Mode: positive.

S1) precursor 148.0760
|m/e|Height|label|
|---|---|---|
|103.054|107|C8H7+ (CH3NO lost)|
|105.034|29||
|105.070|58|C8H9+ (HNCO lost)|
|131.050|999|C9H7O+ (NH3 lost)|
|132.053|44||
|148.076|648|precursor|
Call: Composition C9H10NO+; not identified further. Likely class: Cinnamic acids and derivatives. Retention 2.8 min.

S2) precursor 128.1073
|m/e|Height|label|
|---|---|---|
|60.045|56|C2H6NO+ (C5H8 lost)|
|69.070|137|C5H9+ (C2H5NO lost)|
|86.097|999|C5H12N+ (C2H2O lost)|
|128.107|246|precursor|
Call: Composition C7H14NO+; not identified further. Retention 2.8 min.
Ranked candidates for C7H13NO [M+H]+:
N-pent-4-enylacetamide, C=CCCCNC(C)=O (0.30)
N-[(E)-pent-2-en-2-yl]acetamide, CCC=C(C)NC(C)=O (0.03)
none of these (0.67)

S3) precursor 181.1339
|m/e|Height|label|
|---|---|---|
|56.050|15|C3H6N+ (C7H11NO lost)|
|81.070|14|C6H9+ (C4H8N2O lost)|
|85.076|36|C4H9N2+ (C6H8O lost)|
|94.029|27|C5H4NO+ (C5H13N lost)|
|98.096|12|C6H12N+ (C4H5NO lost)|
|111.092|17|C6H11N2+ (C4H6O lost)|
|114.092|92|C6H12NO+ (C4H5N lost)|
|121.101|42|C9H13+ (CH4N2O lost)|
|122.097|22|C8H12N+ (C2H5NO lost)|
|123.081|131|C8H11O+ (C2H6N2 lost)|
|125.071|57|C6H9N2O+ (C4H8 lost)|
|125.109|16|C7H13N2+ (C3H4O lost)|
|135.081|14|C9H11O+ (CH6N2 lost)|
|137.108|38|C8H13N2+ (C2H4O lost)|
|138.079|21|C7H10N2O+•|
|139.087|43|C7H11N2O+ (C3H6 lost)|
|139.123|20|C8H15N2+ (C2H2O lost)|
|150.092|46|C9H12NO+ (CH5N lost)|
|164.107|15|C10H14NO+ (NH3 lost)|
|171.919|14||
|181.134|999|precursor|
Call: Composition C10H17N2O+; not identified further. Retention 2.8 min.

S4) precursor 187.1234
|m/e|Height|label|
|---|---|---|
|69.070|27||
|70.065|26||
|83.086|30||
|110.043|22||
|111.081|167||
|112.084|27||
|120.081|31||
|125.097|155||
|130.066|999|C9H8N+ (C3H7N lost)|
|131.050|31||
|131.070|29||
|144.081|51|C10H10N+ (C2H5N lost)|
|147.092|20||
|153.091|78||
|161.071|38||
|161.108|48|C10H13N2+ (C2H2 lost)|
|162.091|34||
|172.076|123||
|172.112|34||
Call: Composition C12H15N2+; not identified further. Likely class: Indoles and derivatives. Retention 2.8 min.
Ranked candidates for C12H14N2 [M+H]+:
Azepindole, c1ccc2c(c1)cc1n2CCCNC1 (0.13)
none of these (0.87)

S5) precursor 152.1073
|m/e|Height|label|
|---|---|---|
|67.055|18|C5H7+ (C4H7NO lost)|
|79.055|15|C6H7+ (C3H7NO lost)|
|85.040|21||
|93.070|42|C7H9+ (C2H5NO lost)|
|94.065|13|C6H8N+ (C3H6O lost)|
|95.086|12|C7H11+ (C2H3NO lost)|
|96.045|19|C5H6NO+ (C4H8 lost)|
|96.133|13||
|99.056|54||
|107.086|17|C8H11+ (CH3NO lost)|
|108.081|14|C7H10N+ (C2H4O lost)|
|110.060|35|C6H8NO+ (C3H6 lost)|
|110.097|23|C7H12N+ (C2H2O lost)|
|111.056|43||
|111.081|67|C7H11O+ (C2H3N lost)|
|124.113|27|C8H14N+ (CO lost)|
|130.017|20||
|136.076|23|C8H10NO+ (CH4 lost)|
|152.107|999|precursor|
Call: Composition C9H14NO+; not identified further. Retention 2.8 min.

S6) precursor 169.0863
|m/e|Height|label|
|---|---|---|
|69.034|43|C4H5O+ (C5H8O2 lost)|
|70.066|49||
|79.055|44|C6H7+ (C3H6O3 lost)|
|81.070|312|C6H9+ (C3H4O3 lost)|
|82.074|31||
|85.065|30||
|95.086|65|C7H11+ (C2H2O3 lost)|
|99.081|33||
|109.065|999|C7H9O+ (C2H4O2 lost)|
|109.101|40||
|110.068|40||
|111.044|271|C6H7O2+ (C3H6O lost)|
|123.081|432|C8H11O+ (CH2O2 lost)|
|123.117|38||
|124.113|59||
|127.076|130|C7H11O2+ (C2H2O lost)|
|141.139|40||
|146.030|44||
|151.039|42||
|151.076|67|C9H11O2+ (H2O lost)|
|151.112|31||
|169.087|171|precursor|
Call: Composition C9H13O3+; not identified further. Retention 2.9 min.

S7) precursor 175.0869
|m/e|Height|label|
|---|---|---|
|82.876|10||
|91.054|17|C7H7+ (C3H4N2O lost)|
|97.040|163|C4H5N2O+ (C6H6 lost)|
|97.065|18|C6H9O+ (C4H2N2 lost)|
|130.066|60|C9H8N+ (CH3NO lost)|
|132.081|18|C9H10N+ (HNCO lost)|
|133.077|15|C8H9N2+ (C2H2O lost)|
|146.097|11||
|147.092|23|C9H11N2+ (CO lost)|
|148.076|38|C9H10NO+ (HCN lost)|
|157.076|27|C10H9N2+ (H2O lost)|
|158.060|122|C10H8NO+ (NH3 lost)|
|175.087|999|precursor|
Call: Composition C10H11N2O+; not identified further. Retention 2.9 min.

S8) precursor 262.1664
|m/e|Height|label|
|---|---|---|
|57.034|170|C3H5O+|
|70.066|204||
|86.097|342||
|99.081|999|C6H11O+ (C6H13NO4 lost)|
|101.060|229|C5H9O2+ (C7H15NO3 lost)|
|109.065|167|C7H9O+ (C5H15NO4 lost)|
|111.044|80|C6H7O2+ (C6H17NO3 lost)|
|111.081|118|C7H11O+ (C5H13NO4 lost)|
|113.060|420|C6H9O2+ (C6H15NO3 lost)|
|117.055|79|C5H9O3+ (C7H15NO2 lost)|
|121.102|97|C9H13+ (C3H11NO5 lost)|
|123.081|114|C8H11O+ (C4H13NO4 lost)|
|127.076|562|C7H11O2+ (C5H13NO3 lost)|
|147.044|399||
|165.103|148||
|167.107|213|C10H15O2+ (C2H9NO3 lost)|
|169.086|387|C9H13O3+ (C3H11NO2 lost)|
|181.122|84|C11H17O2+ (CH7NO3 lost)|
|193.098|357||
|227.129|77|C12H19O4+ (H2O + NH3 lost)|
|245.130|105||
|245.165|136||
Call: Composition C12H24NO5+; not identified further. Retention 2.9 min.

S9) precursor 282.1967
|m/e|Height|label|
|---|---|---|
|70.065|267|C4H8N+|
|72.092|21||
|82.065|29||
|84.081|231|C5H10N+ (C13H14N2 lost)|
|86.096|53|C5H12N+ (C13H12N2 lost)|
|97.065|29||
|108.866|25||
|109.076|447|C6H9N2+ (C12H15N lost)|
|110.925|24||
|123.092|608|C7H11N2+ (C11H13N lost)|
|124.076|31||
|157.100|34||
|172.112|684|C12H14N+ (C6H10N2 lost)|
|173.119|87||
|186.128|168|C13H16N+ (C5H8N2 lost)|
|194.026|27||
|212.144|159|C15H18N+ (C3H6N2 lost)|
|255.186|999|C17H23N2+ (HCN lost)|
|256.189|100||
|282.196|72|precursor|
Call: Composition C18H24N3+; not identified further. Retention 2.9 min.

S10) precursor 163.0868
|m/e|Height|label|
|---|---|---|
|57.071|17||
|89.060|20||
|91.054|35|C7H7+ (C2H4N2O lost)|
|105.034|41|C7H5O+ (C2H6N2 lost)|
|105.070|659|C8H9+ (CH2N2O lost)|
|106.073|21||
|122.097|349||
|123.100|14||
|163.087|999|precursor|
Call: Composition C9H11N2O+; not identified further. Retention 2.9 min.

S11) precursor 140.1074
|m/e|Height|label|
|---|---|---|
|55.055|58|C4H7+ (C4H7NO lost)|
|58.066|20|C3H8N+ (C5H6O lost)|
|67.055|21|C5H7+ (C3H7NO lost)|
|69.070|21|C5H9+ (C3H5NO lost)|
|70.065|288|C4H8N+ (C4H6O lost)|
|81.070|16|C6H9+ (C2H5NO lost)|
|84.045|13|C4H6NO+ (C4H8 lost)|
|84.081|19|C5H10N+ (C3H4O lost)|
|85.028|13||
|88.100|10||
|93.070|14|C7H9+ (CH5NO lost)|
|95.086|75|C7H11+ (CH3NO lost)|
|97.064|12|C6H9O+ (C2H5N lost)|
|97.101|28|C7H13+ (HNCO lost)|
|98.060|216|C5H8NO+ (C3H6 lost)|
|98.097|39|C6H12N+ (C2H2O lost)|
|112.076|57|C6H10NO+ (C2H4 lost)|
|122.097|26|C8H12N+ (H2O lost)|
|123.081|53|C8H11O+ (NH3 lost)|
|140.107|999|precursor|
Call: Composition C8H14NO+; not identified further. Retention 2.9 min.

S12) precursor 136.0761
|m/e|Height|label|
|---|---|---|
|55.055|20||
|79.054|32|C6H7+ (C2H3NO lost)|
|79.938|16||
|80.050|44|C5H6N+ (C3H4O lost)|
|81.070|204|C6H9+ (C2HNO lost)|
|82.065|22||
|91.054|208|C7H7+ (CH3NO lost)|
|93.057|78|C6H7N+•|
|93.070|105|C7H9+ (HNCO lost)|
|94.065|243|C6H8N+ (C2H2O lost)|
|95.049|22||
|95.086|17||
|105.907|16||
|108.081|606|C7H10N+ (CO lost)|
|109.084|16||
|118.065|59|C8H8N+ (H2O lost)|
|119.049|86|C8H7O+ (NH3 lost)|
|121.089|85||
|136.076|999|precursor|
Call: Composition C8H10NO+; not identified further. Retention 2.9 min.

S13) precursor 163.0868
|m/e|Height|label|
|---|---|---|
|70.065|26||
|105.070|999|C8H9+ (CH2N2O lost)|
|106.073|121||
|122.097|469||
|123.100|72||
Call: Composition C9H11N2O+; not identified further. Retention 2.9 min.

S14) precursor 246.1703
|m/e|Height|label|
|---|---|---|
|81.070|99|C6H9+ (C6H15NO4 lost)|
|101.060|56|C5H9O2+ (C7H15NO2 lost)|
|107.086|82|C8H11+ (C4H13NO4 lost)|
|109.065|999|C7H9O+ (C5H15NO3 lost)|
|111.044|68|C6H7O2+ (C6H17NO2 lost)|
|123.081|228|C8H11O+ (C4H13NO3 lost)|
|123.117|171|C9H15+ (C3H9NO4 lost)|
|124.086|48||
|127.075|70|C7H11O2+ (C5H13NO2 lost)|
|135.081|146|C9H11O+ (C3H13NO3 lost)|
|141.092|57|C8H13O2+ (C4H11NO2 lost)|
|147.117|106|C11H15+ (CH9NO4 lost)|
|151.112|79|C10H15O+ (C2H9NO3 lost)|
|153.103|155||
|165.127|112|C11H17O+ (CH7NO3 lost)|
|169.086|999|C9H13O3+ (C3H11NO lost)|
|170.090|61||
|171.102|56|C9H15O3+ (C3H9NO lost)|
|175.112|96|C12H15O+ (H9NO3 lost)|
|183.139|102|C11H19O2+ (CH5NO2 lost)|
|193.123|338|C12H17O2+ (2 H2O + NH3 lost)|
|211.133|102|C12H19O3+ (H2O + NH3 lost)|
Call: Likely formula C12H20O4 ([M+NH4]+, ion C12H24NO4+). Retention 2.9 min.

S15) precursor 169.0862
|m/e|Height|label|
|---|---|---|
|69.034|23||
|70.065|24||
|79.054|34||
|81.070|308|C6H9+ (C3H4O3 lost)|
|83.067|21||
|95.086|26||
|109.065|999|C7H9O+ (C2H4O2 lost)|
|110.068|30||
|111.044|290|C6H7O2+ (C3H6O lost)|
|123.081|369|C8H11O+ (CH2O2 lost)|
|123.118|26||
|124.113|32||
|127.075|116|C7H11O2+ (C2H2O lost)|
|131.986|25||
|138.092|66||
|140.107|29||
|151.040|41||
|151.075|52|C9H11O2+ (H2O lost)|
|169.087|167|precursor|
Call: Composition C9H13O3+; not identified further. Retention 2.9 min.

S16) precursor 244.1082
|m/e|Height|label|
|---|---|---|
|70.065|34||
|97.065|39||
|109.065|70|C7H9O+ (C6H5N3O lost)|
|111.044|33||
|113.060|29||
|114.055|29||
|118.065|39||
|121.102|87||
|123.081|123|C8H11O+ (C5H3N3O lost)|
|131.050|27||
|149.097|55|C10H13O+ (C3HN3O lost)|
|157.076|40||
|163.112|31||
|167.107|122||
|169.086|173||
|199.087|320|C12H11N2O+ (CH3NO lost)|
|200.090|22||
|209.117|23||
|227.082|999|C13H11N2O2+ (NH3 lost)|
|227.155|24||
|228.085|50||
|244.110|139|precursor|
Call: Formula only (level 4): C13H13N3O2, [M+H]+. Retention 2.9 min.

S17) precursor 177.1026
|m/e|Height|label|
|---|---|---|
|80.050|39|C5H6N+ (C5H7NO lost)|
|91.055|23|C7H7+ (C3H6N2O lost)|
|96.045|55|C5H6NO+ (C5H7N lost)|
|107.061|21|C6H7N2+ (C4H6O lost)|
|108.045|36|C6H6NO+ (C4H7N lost)|
|109.076|21|C6H9N2+ (C4H4O lost)|
|117.070|29|C9H9+ (CH4N2O lost)|
|120.081|74|C8H10N+ (C2H3NO lost)|
|121.077|37|C7H9N2+ (C3H4O lost)|
|132.081|59|C9H10N+ (CH3NO lost)|
|134.097|44|C9H12N+ (HNCO lost)|
|135.092|27|C8H11N2+ (C2H2O lost)|
|136.076|51|C8H10NO+ (C2H3N lost)|
|136.113|23||
|148.076|22|C9H10NO+ (CH3N lost)|
|149.107|100|C9H13N2+ (CO lost)|
|150.092|71|C9H12NO+ (HCN lost)|
|159.093|35|C10H11N2+ (H2O lost)|
|159.117|40||
|160.076|73|C10H10NO+ (NH3 lost)|
|164.071|25||
|177.103|999|precursor|
Call: Composition C10H13N2O+; not identified further. Retention 3.0 min.

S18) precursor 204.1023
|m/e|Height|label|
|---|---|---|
|109.065|87|C7H9O+ (C5H5NO lost)|
|123.081|27||
|127.076|27||
|134.097|95|C9H12N+ (C3H2O2 lost)|
|141.091|28||
|158.097|47|C11H12N+ (CH2O2 lost)|
|169.087|69||
|186.092|999|C12H12NO+ (H2O lost)|
|187.096|61||
|204.102|79|precursor|
Call: Composition C12H14NO2+; not identified further. Retention 3.0 min.

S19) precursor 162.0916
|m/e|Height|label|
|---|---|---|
|52.897|18||
|53.039|22|C4H5+ (C6H7NO lost)|
|55.055|23|C4H7+ (C6H5NO lost)|
|57.070|48|C4H9+ (C6H3NO lost)|
|70.065|99|C4H8N+ (C6H4O lost)|
|84.036|20||
|89.060|56||
|91.054|60|C7H7+ (C3H5NO lost)|
|105.034|297|C7H5O+ (C3H7N lost)|
|105.070|68|C8H9+ (C2H3NO lost)|
|108.081|31|C7H10N+ (C3H2O lost)|
|113.046|21||
|116.071|45||
|120.081|68|C8H10N+ (C2H2O lost)|
|123.080|28|C8H11O+ (C2HN lost)|
|134.060|25|C8H8NO+ (C2H4 lost)|
|136.112|40||
|145.076|62||
|147.069|30|C9H9NO+•|
|162.092|999|precursor|
Call: Composition C10H12NO+; not identified further. Retention 3.0 min.

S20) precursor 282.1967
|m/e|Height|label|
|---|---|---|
|70.066|416|C4H8N+|
|84.081|82|C5H10N+ (C13H14N2 lost)|
|86.097|79|C5H12N+ (C13H12N2 lost)|
|87.027|31||
|98.059|40||
|109.076|167|C6H9N2+ (C12H15N lost)|
|123.092|999|C7H11N2+ (C11H13N lost)|
|129.174|31||
|169.135|55||
|172.112|83|C12H14N+ (C6H10N2 lost)|
|183.150|40||
|186.128|410|C13H16N+ (C5H8N2 lost)|
|187.135|39||
|196.789|34||
|208.850|34||
|255.186|370|C17H23N2+ (HCN lost)|
|282.197|107|precursor|
Call: Composition C18H24N3+; not identified further. Retention 3.0 min.

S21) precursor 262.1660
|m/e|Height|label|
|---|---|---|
|57.034|206|C3H5O+|
|70.065|88||
|81.070|80|C6H9+ (C6H15NO5 lost)|
|85.065|64|C5H9O+ (C7H15NO4 lost)|
|97.065|81|C6H9O+ (C6H15NO4 lost)|
|99.081|999|C6H11O+ (C6H13NO4 lost)|
|101.060|249|C5H9O2+ (C7H15NO3 lost)|
|109.065|168|C7H9O+ (C5H15NO4 lost)|
|111.081|77|C7H11O+ (C5H13NO4 lost)|
|113.060|402|C6H9O2+ (C6H15NO3 lost)|
|123.081|112|C8H11O+ (C4H13NO4 lost)|
|127.076|793|C7H11O2+ (C5H13NO3 lost)|
|148.075|71||
|167.107|140|C10H15O2+ (C2H9NO3 lost)|
|169.086|321|C9H13O3+ (C3H11NO2 lost)|
|181.123|121|C11H17O2+ (CH7NO3 lost)|
|202.087|92||
|203.120|73||
|209.118|77|C12H17O3+ (2 H2O + NH3 lost)|
|217.134|89||
|245.129|114||
|245.165|81||
Call: Likely formula C12H20O5 ([M+NH4]+, ion C12H24NO5+). Retention 3.0 min.

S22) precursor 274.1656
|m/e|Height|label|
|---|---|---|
|70.065|133||
|84.081|72||
|101.060|373|C5H9O2+ (C8H15NO3 lost)|
|109.065|226|C7H9O+ (C6H15NO4 lost)|
|111.044|404|C6H7O2+ (C7H17NO3 lost)|
|111.081|574|C7H11O+ (C6H13NO4 lost)|
|113.060|951|C6H9O2+ (C7H15NO3 lost)|
|147.117|150|C11H15+ (C2H9NO5 lost)|
|151.112|158|C10H15O+ (C3H9NO4 lost)|
|165.090|80||
|165.128|80|C11H17O+ (C2H7NO4 lost)|
|169.122|136|C10H17O2+ (C3H7NO3 lost)|
|175.112|215|C12H15O+ (CH9NO4 lost)|
|183.102|80|C10H15O3+ (C3H9NO2 lost)|
|193.123|999|C12H17O2+ (CH7NO3 lost)|
|203.107|176|C13H15O2+ (H9NO3 lost)|
|211.133|380|C12H19O3+ (CH5NO2 lost)|
|221.118|601|C13H17O3+ (2 H2O + NH3 lost)|
|231.113|167||
|239.128|693|C13H19O4+ (H2O + NH3 lost)|
|257.093|95||
|257.137|95||
Call: Likely formula C13H20O5 ([M+NH4]+, ion C13H24NO5+). Retention 3.0 min.
Ranked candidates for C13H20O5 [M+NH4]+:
CC1CC(C)(C2OC(=O)C(C)C(O)C2C)OC1=O (0.37)
CC(=O)C1(C)CC2(O)CC(C)(C(C)=O)OC2(C)O1 (0.08)
none of these (0.55)

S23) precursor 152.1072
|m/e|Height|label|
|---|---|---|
|67.055|290|C5H7+ (C4H7NO lost)|
|69.070|210|C5H9+ (C4H5NO lost)|
|81.070|334|C6H9+ (C3H5NO lost)|
|84.081|538|C5H10N+ (C4H4O lost)|
|85.040|234||
|93.070|516|C7H9+ (C2H5NO lost)|
|95.049|194|C6H7O+ (C3H7N lost)|
|95.086|999|C7H11+ (C2H3NO lost)|
|97.065|273|C6H9O+ (C3H5N lost)|
|97.101|281|C7H13+ (C2HNO lost)|
|98.060|717|C5H8NO+ (C4H6 lost)|
|99.055|732||
|109.101|667|C8H13+ (HNCO lost)|
|110.097|447|C7H12N+ (C2H2O lost)|
|111.081|878|C7H11O+ (C2H3N lost)|
|112.076|856|C6H10NO+ (C3H4 lost)|
|112.112|392||
|136.076|414|C8H10NO+ (CH4 lost)|
Call: Composition C9H14NO+; not identified further. Retention 3.0 min.

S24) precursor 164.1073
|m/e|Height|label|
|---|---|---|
|67.055|17|C5H7+ (C5H7NO lost)|
|91.054|66|C7H7+ (C3H7NO lost)|
|94.065|31|C6H8N+ (C4H6O lost)|
|96.044|27|C5H6NO+ (C5H8 lost)|
|96.080|16|C6H10N+ (C4H4O lost)|
|105.070|106|C8H9+ (C2H5NO lost)|
|107.086|20|C8H11+ (C2H3NO lost)|
|108.044|14|C6H6NO+ (C4H8 lost)|
|108.081|40|C7H10N+ (C3H4O lost)|
|109.076|14||
|119.086|46|C9H11+ (CH3NO lost)|
|120.081|138|C8H10N+ (C2H4O lost)|
|122.060|68|C7H8NO+ (C3H6 lost)|
|122.097|55|C8H12N+ (C2H2O lost)|
|123.081|43|C8H11O+ (C2H3N lost)|
|123.092|32||
|124.076|23|C7H10NO+ (C3H4 lost)|
|137.108|48||
|147.081|31|C10H11O+ (NH3 lost)|
|147.117|15||
|148.076|167|C9H10NO+ (CH4 lost)|
|164.107|999|precursor|
Call: Composition C10H14NO+; not identified further. Retention 3.0 min.

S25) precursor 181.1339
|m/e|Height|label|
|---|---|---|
|66.070|7||
|70.065|15|C4H8N+ (C6H9NO lost)|
|85.076|55|C4H9N2+ (C6H8O lost)|
|95.086|12|C7H11+ (C3H6N2O lost)|
|97.065|22|C6H9O+ (C4H8N2 lost)|
|108.081|12|C7H10N+ (C3H7NO lost)|
|111.080|9||
|111.968|12||
|121.101|22|C9H13+ (CH4N2O lost)|
|123.043|10||
|123.081|249|C8H11O+ (C2H6N2 lost)|
|125.071|23|C6H9N2O+ (C4H8 lost)|
|136.029|9||
|136.113|11|C9H14N+ (CH3NO lost)|
|138.079|28|C7H10N2O+•|
|139.087|140|C7H11N2O+ (C3H6 lost)|
|148.112|10||
|164.108|24|C10H14NO+ (NH3 lost)|
|164.143|12||
|169.964|11||
|181.134|999|precursor|
Call: Composition C10H17N2O+; not identified further. Retention 3.0 min.

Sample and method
Source: Homo sapiens
Mass spectrometer: Q Exactive
Preparation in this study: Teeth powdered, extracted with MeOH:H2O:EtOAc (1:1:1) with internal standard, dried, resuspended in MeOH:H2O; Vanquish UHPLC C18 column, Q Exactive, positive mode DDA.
Material: tooth crown (enamel and dentin)
Method: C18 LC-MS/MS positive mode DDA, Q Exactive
Treatment: hydrogen peroxide bleaching
Project: phase 3 300 human teeth samples
Tags: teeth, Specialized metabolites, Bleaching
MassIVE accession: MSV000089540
